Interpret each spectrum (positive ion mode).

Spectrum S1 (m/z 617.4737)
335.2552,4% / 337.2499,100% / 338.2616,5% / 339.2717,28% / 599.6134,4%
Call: No confident match or formula. tR 8.3 min.

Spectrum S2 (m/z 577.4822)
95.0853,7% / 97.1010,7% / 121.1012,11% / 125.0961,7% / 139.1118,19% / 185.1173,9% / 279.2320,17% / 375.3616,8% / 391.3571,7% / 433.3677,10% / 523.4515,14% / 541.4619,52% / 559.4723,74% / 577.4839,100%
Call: Main product ions: 559.4723 C36H63O4+, 541.4619 C36H61O3+, 139.1118 C9H15O+. Composition C36H65O5+; not identified further. tR 8.5 min.

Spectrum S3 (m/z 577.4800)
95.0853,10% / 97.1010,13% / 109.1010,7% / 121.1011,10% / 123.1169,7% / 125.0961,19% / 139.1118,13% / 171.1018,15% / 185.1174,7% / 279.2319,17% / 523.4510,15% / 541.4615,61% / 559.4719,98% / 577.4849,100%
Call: Assigned ions: 559.4719 C36H63O4+, 541.4615 C36H61O3+, 125.0961 C8H13O+. Composition C36H65O5+; not identified further. tR 8.7 min.

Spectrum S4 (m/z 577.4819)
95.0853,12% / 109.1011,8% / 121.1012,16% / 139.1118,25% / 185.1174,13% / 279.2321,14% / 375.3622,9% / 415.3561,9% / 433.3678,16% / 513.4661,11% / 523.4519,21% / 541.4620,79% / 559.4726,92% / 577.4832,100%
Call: Main product ions: 559.4726 C36H63O4+, 541.4620 C36H61O3+, 523.4519 C36H59O2+, 433.3678 C28H49O3+, 139.1118 C9H15O+, 121.1012 C9H13+. Composition C36H65O5+; not identified further. tR 8.2 min.

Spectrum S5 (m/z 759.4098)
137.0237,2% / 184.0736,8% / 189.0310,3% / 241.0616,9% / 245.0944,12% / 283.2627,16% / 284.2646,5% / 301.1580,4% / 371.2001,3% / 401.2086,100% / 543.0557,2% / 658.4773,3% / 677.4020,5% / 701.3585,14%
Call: Unknown. tR 8.7 min.

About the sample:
Source: Homo sapiens
MS platform: LTQ Velos ETD
Study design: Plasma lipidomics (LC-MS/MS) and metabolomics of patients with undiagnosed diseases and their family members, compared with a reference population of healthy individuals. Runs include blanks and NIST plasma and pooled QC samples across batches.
Method: LC-MS/MS lipidomics, positive mode
Clinical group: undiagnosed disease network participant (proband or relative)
Material: blood plasma
Study: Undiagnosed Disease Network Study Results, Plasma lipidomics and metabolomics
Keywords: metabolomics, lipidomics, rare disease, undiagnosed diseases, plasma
